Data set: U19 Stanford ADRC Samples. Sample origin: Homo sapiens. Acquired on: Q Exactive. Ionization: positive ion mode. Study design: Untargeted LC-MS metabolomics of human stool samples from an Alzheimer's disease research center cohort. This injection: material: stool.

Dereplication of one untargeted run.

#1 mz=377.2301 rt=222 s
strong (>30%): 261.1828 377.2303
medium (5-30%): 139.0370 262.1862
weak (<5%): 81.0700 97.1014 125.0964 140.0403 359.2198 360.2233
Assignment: Likely formula C20H34O5 ([M+Na]+, ion C20H34NaO5+).
Peak assignments: 139.0370 C5H8NaO3+; 261.1828 C15H26NaO2+; 359.2198 C20H32NaO4+; 377.2303 C20H34NaO5+ precursor

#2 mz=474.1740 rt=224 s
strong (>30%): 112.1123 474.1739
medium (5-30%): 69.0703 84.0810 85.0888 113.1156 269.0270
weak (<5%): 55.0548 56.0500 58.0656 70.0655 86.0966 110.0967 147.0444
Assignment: [M+H]+, C28H27NO4S, c1(O)ccc2c(C(=O)c3ccc(OCCN4CCCCC4)cc3)c(-c3ccc(O)cc3)sc2c1, raloxifene [level 2].
Peak assignments: 55.0548 C4H7+; 56.0500 C3H6N+; 58.0656 C3H8N+; 69.0703 C5H9+; 70.0655 C4H8N+; 84.0810 C5H10N+ tetrahydropyridinium (piperidine type); 86.0966 C5H12N+ (piece *N1CCCCC1); 110.0967 C7H12N+; 112.1123 C7H14N+ (piece *CCN1CCCCC1); 147.0444 C9H7O2+; 269.0270 C15H9O3S+ (piece *C(=O)c1c(-c2ccc(O)cc2)sc2cc(O)ccc12); 474.1739 C28H28NO4S+ precursor

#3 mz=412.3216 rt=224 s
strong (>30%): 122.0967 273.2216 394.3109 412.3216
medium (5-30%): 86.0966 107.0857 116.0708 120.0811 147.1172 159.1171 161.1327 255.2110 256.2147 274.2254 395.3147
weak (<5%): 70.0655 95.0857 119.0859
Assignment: Composition C27H42NO2+; not identified further. Class: Steroids and steroid derivatives.
Peak assignments: 70.0655 C4H8N+; 86.0966 C5H12N+; 95.0857 C7H11+; 107.0857 C8H11+; 116.0708 C5H10NO2+; 119.0859 C9H11+; 120.0811 C8H10N+; 122.0967 C8H12N+; 147.1172 C11H15+; 159.1171 C12H15+; 161.1327 C12H17+; 255.2110 C19H27+; 273.2216 C19H29O+; 394.3109 C27H40NO+; 412.3216 C27H42NO2+ precursor

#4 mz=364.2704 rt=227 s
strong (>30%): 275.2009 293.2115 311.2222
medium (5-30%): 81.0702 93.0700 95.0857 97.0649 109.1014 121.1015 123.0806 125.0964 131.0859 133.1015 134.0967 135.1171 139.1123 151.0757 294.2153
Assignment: Likely formula C18H34O6 ([M+NH4]+, ion C18H38NO6+).
Peak assignments: 81.0702 C6H9+; 93.0700 C7H9+; 95.0857 C7H11+; 97.0649 C6H9O+; 109.1014 C8H13+; 121.1015 C9H13+; 123.0806 C8H11O+; 125.0964 C8H13O+; 131.0859 C10H11+; 133.1015 C10H13+; 135.1171 C10H15+; 139.1123 C9H15O+; 151.0757 C9H11O2+; 275.2009 C18H27O2+; 293.2115 C18H29O3+; 311.2222 C18H31O4+
Structure candidates for C18H34O6 [M+NH4]+, most likely first: Phloionic acid, O=C(O)CCCCCCCC(O)C(O)CCCCCCCC(=O)O, p=46%; not listed, p=54%

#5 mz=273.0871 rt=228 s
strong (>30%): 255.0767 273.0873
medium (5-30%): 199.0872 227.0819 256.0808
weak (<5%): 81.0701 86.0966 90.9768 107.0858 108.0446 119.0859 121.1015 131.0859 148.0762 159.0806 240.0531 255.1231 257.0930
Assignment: Likely formula C14H12N2O4 ([M+H]+, ion C14H13N2O4+).
Peak assignments: 81.0701 C6H9+; 108.0446 C6H6NO+; 131.0859 C10H11+; 159.0806 C11H11O+; 199.0872 C12H11N2O+; 227.0819 C13H11N2O2+; 255.0767 C14H11N2O3+; 273.0873 C14H13N2O4+ precursor

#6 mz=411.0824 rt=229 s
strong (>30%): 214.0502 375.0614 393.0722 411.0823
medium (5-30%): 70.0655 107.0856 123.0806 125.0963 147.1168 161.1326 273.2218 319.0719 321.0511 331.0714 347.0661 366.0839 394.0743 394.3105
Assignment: Ion formula probably C20H15N2O8+.
Peak assignments: 214.0502 C12H8NO3+; 319.0719 C18H11N2O4+; 321.0511 C17H9N2O5+; 331.0714 C19H11N2O4+; 347.0661 C19H11N2O5+; 375.0614 C20H11N2O6+; 393.0722 C20H13N2O7+; 411.0823 C20H15N2O8+ precursor

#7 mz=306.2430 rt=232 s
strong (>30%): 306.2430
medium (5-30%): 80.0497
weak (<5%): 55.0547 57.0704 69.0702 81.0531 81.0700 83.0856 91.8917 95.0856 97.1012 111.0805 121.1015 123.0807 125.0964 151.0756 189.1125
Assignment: Composition C19H32NO2+; not identified further.
Peak assignments: 55.0547 C4H7+; 69.0702 C5H9+; 80.0497 C5H6N+; 83.0856 C6H11+; 97.1012 C7H13+; 125.0964 C8H13O+; 151.0756 C9H11O2+; 306.2430 C19H32NO2+ precursor

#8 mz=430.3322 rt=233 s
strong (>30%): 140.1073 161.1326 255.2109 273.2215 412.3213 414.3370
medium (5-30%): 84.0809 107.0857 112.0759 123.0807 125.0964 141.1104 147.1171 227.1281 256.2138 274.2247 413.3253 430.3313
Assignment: Composition C27H44NO3+; not identified further.
Peak assignments: 84.0809 C5H10N+; 107.0857 C8H11+; 112.0759 C6H10NO+; 123.0807 C8H11O+; 125.0964 C8H13O+; 140.1073 C8H14NO+; 147.1171 C11H15+; 161.1326 C12H17+; 255.2109 C19H27+; 273.2215 C19H29O+; 412.3213 C27H42NO2+; 430.3313 C27H44NO3+ precursor
